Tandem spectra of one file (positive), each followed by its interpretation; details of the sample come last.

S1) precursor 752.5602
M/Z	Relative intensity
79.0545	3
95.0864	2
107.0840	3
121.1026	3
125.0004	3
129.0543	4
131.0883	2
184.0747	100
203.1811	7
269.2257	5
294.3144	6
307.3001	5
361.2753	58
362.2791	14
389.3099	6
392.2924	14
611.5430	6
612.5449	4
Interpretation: Ion formula C43H79NO7P+; adduct and structure open. Estimated probability 0.98. Elutes at 8.0 min.

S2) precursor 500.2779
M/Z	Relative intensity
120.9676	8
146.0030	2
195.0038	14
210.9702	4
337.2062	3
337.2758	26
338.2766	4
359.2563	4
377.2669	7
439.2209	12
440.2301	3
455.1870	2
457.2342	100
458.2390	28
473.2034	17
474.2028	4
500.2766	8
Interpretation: Ion C23H44NNaO7P+, likely [M+Na]+ of C23H44NO7P; structure open. Estimated probability 1.00. Elutes at 6.8 min.

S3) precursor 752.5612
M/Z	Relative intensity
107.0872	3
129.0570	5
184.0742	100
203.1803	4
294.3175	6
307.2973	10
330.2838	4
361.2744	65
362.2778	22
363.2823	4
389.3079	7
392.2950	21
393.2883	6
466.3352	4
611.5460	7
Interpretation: Ion formula C43H79NO7P+; adduct and structure open. Likely class: Glycerophospholipids. Estimated probability 0.98. Elutes at 7.6 min.

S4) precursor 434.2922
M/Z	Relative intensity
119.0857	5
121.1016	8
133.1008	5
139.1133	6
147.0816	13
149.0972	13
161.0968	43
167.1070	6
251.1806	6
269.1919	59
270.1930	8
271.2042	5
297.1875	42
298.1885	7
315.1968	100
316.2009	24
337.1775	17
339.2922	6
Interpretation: Ion C25H40NO5+, likely [M+NH4]+ of C25H36O5; structure open. Estimated probability 0.98. Elutes at 7.5 min.

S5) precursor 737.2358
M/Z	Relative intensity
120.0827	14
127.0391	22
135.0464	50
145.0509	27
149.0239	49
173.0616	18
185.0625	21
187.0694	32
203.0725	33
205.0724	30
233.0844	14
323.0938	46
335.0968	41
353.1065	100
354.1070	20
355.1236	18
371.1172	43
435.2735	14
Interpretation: No confident match or formula. Elutes at 4.8 min.

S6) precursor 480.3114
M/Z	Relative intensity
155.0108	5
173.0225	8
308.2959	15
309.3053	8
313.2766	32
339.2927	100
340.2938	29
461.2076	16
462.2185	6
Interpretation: Fragments are those of a lysophosphatidylethanolamine. Mass fits LPE 18:1, C23H46NO7P, as [M+H]+. Elutes at 7.2 min.

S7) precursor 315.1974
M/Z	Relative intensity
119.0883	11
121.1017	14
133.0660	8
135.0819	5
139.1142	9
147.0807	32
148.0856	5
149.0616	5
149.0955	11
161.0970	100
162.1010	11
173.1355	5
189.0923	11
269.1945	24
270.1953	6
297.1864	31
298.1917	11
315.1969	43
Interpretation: Fragments: 297.1864 C20H25O2+, 161.0970 C11H13O+, 147.0807 C10H11O+, 121.1017 C9H13+. Ion formula C20H27O3+; adduct and structure open. Estimated probability 1.00. Elutes at 7.5 min.

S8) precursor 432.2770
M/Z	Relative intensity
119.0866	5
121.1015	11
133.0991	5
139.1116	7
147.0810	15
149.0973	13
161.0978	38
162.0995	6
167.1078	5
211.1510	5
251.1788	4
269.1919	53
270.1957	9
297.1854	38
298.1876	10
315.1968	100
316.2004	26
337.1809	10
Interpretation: Ion C25H38NO5+, likely [M+NH4]+ of C25H34O5; structure open. Likely class: Prenol lipids. Estimated probability 0.99. Elutes at 7.4 min.

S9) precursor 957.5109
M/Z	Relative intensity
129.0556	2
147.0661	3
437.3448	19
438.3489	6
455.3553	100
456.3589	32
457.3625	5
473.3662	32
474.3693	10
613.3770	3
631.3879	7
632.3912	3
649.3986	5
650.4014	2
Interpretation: Ion C48H77O19+, likely [M+H]+ of C48H76O19; structure open. Estimated probability 0.98. Elutes at 5.1 min.

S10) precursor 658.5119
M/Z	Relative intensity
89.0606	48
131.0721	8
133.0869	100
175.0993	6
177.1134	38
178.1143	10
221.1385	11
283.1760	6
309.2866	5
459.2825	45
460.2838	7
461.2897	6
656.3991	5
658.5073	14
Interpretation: Peaks explained: 133.0869 C6H13O3+, 89.0606 C4H9O2+. Ion C33H72NO11+, likely [M+NH4]+ of C33H68O11; structure open. Estimated probability 0.90. Elutes at 8.1 min.
Ranked candidates for C33H68O11 [M+NH4]+: CCCCCCCCCCCC(C)OCCOCCOCCOCCOCCOCCOCCOCCOCCOCCO 0.13; C13-Alcohol-10-ethoxylate, CCCCCCCCCCCCCOCCOCCOCCOCCOCCOCCOCCOCCOCCOCCO 0.11; something else 0.76

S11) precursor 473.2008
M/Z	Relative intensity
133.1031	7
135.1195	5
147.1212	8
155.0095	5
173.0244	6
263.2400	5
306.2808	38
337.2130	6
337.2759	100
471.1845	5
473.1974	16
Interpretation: Not annotated. Elutes at 6.8 min.

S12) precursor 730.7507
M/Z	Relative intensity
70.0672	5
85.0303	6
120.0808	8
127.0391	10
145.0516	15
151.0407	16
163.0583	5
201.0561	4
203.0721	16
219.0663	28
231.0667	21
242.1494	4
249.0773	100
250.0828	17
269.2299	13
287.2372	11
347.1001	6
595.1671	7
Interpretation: No annotation. Elutes at 4.6 min.

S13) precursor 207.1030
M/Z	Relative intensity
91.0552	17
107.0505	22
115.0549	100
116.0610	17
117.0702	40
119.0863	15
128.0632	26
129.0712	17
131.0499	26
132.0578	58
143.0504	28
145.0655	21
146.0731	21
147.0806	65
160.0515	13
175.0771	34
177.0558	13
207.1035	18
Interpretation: Fragment formulas: 175.0771 C11H11O2+, 147.0806 C10H11O+, 143.0504 C10H7O+, 131.0499 C9H7O+, 117.0702 C9H9+, 115.0549 C9H7+. Ion formula C12H15O3+; adduct and structure open. Estimated probability 1.00. Elutes at 5.7 min.

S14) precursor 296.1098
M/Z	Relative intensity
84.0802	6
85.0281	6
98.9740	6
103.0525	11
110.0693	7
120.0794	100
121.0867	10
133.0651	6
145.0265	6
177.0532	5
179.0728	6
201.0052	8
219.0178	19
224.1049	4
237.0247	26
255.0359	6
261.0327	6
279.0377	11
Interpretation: No annotation. Elutes at 3.3 min.

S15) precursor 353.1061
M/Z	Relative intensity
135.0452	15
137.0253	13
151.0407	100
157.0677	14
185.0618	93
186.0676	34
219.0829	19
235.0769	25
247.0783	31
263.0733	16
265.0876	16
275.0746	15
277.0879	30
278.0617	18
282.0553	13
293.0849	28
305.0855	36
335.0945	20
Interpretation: Ion formula C20H17O6+; adduct and structure open. Estimated probability 1.00. Elutes at 4.2 min.

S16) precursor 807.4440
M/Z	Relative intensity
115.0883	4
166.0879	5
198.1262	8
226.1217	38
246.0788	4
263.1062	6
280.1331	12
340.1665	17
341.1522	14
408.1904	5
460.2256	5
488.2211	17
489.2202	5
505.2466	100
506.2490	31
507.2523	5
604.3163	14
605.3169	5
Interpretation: Unknown. Elutes at 4.2 min.

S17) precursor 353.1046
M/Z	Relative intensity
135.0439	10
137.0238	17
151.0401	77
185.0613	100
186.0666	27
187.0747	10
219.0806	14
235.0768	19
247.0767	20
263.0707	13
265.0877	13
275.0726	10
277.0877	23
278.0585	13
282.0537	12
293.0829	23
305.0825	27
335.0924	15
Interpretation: Ion formula C20H17O6+; adduct and structure open. Estimated probability 1.00. Elutes at 6.6 min.

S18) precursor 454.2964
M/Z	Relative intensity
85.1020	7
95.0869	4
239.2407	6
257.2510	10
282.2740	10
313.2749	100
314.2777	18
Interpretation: Fragment formulas: 313.2749 C19H37O3+, 85.1020 C6H13+. lysophosphatidylethanolamine; LPE 16:0; C21H44NO7P; [M+H]+. Elutes at 6.9 min.

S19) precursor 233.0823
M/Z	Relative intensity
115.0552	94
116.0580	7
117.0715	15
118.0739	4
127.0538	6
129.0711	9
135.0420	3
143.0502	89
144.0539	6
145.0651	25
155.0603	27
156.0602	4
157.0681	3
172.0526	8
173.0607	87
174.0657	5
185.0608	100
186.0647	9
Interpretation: Fragment formulas: 185.0608 C12H9O2+, 173.0607 C11H9O2+, 145.0651 C10H9O+, 143.0502 C10H7O+, 117.0715 C9H9+, 115.0552 C9H7+. Ion formula C13H13O4+; adduct and structure open. Estimated probability 0.99. Elutes at 6.3 min.
Ranked candidates for C13H12O4 [M+H]+: methyl (2E,4E)-5-(1,3-benzodioxol-5-yl)penta-2,4-dienoate, COC(=O)C=CC=Cc1ccc2c(c1)OCO2 0.06; O=C1CC2Cc3cc4c(cc3CC2O1)OCO4 0.04; 5-(1,3-benzodioxol-5-yl)-3-methylpenta-2,4-dienoic acid, CC(C=Cc1ccc2c(c1)OCO2)=CC(=O)O 0.04; something else 0.86

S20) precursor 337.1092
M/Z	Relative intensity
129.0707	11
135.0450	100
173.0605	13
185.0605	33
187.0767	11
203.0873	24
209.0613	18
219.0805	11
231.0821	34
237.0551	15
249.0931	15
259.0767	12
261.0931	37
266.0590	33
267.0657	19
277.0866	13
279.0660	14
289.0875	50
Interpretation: Level 2: Sesamin | C20H18O6 | [M+H-H2O]+ | c1cc2c(cc1C1OCC3C(c4ccc5c(c4)OCO5)OCC13)OCO2. Elutes at 6.3 min.

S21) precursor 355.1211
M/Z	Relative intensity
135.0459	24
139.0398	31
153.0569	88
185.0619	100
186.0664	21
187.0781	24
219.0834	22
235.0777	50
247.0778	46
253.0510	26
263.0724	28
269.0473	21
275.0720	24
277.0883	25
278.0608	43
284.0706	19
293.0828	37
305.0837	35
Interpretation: Ion formula C20H19O6+; adduct and structure open. Estimated probability 0.99. Elutes at 4.5 min.

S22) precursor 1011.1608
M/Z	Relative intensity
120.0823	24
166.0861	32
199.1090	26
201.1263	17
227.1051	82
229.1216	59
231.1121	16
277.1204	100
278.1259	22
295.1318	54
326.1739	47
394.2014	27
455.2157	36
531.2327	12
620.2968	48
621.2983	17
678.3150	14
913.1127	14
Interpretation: No confident match or formula. Elutes at 4.8 min.

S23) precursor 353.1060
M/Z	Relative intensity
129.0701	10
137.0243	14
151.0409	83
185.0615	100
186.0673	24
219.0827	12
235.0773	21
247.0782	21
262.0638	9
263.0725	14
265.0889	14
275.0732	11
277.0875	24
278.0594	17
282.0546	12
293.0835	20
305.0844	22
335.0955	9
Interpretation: Ion formula C20H17O6+; adduct and structure open. Estimated probability 1.00. Elutes at 4.6 min.

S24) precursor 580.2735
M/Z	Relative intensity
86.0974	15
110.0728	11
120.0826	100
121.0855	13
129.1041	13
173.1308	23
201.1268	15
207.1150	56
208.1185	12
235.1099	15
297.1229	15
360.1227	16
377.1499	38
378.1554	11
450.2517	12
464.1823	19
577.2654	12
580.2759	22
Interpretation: No annotation. Elutes at 3.5 min.

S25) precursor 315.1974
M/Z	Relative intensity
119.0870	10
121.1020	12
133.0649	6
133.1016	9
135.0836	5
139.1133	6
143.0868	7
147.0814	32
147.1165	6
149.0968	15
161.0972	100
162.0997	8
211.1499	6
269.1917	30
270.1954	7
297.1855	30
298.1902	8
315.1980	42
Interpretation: Ion formula C20H27O3+; adduct and structure open. Estimated probability 1.00. Elutes at 7.4 min.

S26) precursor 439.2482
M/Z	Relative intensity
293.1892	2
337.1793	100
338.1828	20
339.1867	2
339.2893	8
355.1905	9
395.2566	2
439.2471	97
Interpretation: Ion C25H36NaO5+, likely [M+Na]+ of C25H36O5; structure open. Estimated probability 0.95. Elutes at 7.5 min.

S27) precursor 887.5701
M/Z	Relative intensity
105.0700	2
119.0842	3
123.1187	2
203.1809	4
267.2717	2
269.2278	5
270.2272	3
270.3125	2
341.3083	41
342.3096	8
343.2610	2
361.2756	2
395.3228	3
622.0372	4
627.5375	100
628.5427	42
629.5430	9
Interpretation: Main product ions: 627.5375 C41H71O4+, 341.3083 C21H41O3+, 269.2278 C20H29+. Ion C47H84O13P+, likely [M+H]+ of C47H83O13P; structure open. Likely class: Glycerophospholipids. Estimated probability 0.99. Elutes at 7.8 min.

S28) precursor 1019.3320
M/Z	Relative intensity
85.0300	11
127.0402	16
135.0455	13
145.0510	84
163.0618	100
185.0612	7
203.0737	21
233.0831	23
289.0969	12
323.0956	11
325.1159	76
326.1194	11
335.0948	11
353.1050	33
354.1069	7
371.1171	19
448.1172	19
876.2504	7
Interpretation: Not annotated. Elutes at 4.0 min.

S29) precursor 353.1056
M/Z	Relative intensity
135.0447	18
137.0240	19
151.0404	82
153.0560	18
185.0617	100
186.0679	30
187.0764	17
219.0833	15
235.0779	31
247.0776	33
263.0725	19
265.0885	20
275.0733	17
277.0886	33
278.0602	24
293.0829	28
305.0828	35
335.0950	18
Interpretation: Fragments: 305.0828 C19H13O4+, 277.0886 C18H13O3+, 247.0776 C17H11O2+, 235.0779 C16H11O2+, 185.0617 C12H9O2+, 151.0404 C8H7O3+. Ion formula C20H17O6+; adduct and structure open. Estimated probability 1.00. Elutes at 4.5 min.

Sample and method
Source given for the study: food metagenome
Mass spectrometer: maXis
Material: Hummus
Extract: ethanol-water (19:1)
Method: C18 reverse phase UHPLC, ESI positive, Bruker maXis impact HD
Food category: food_source_plant
Setting: solid material, frozen
Project: GFOP - Food - Beverage - Data set 1
Tags: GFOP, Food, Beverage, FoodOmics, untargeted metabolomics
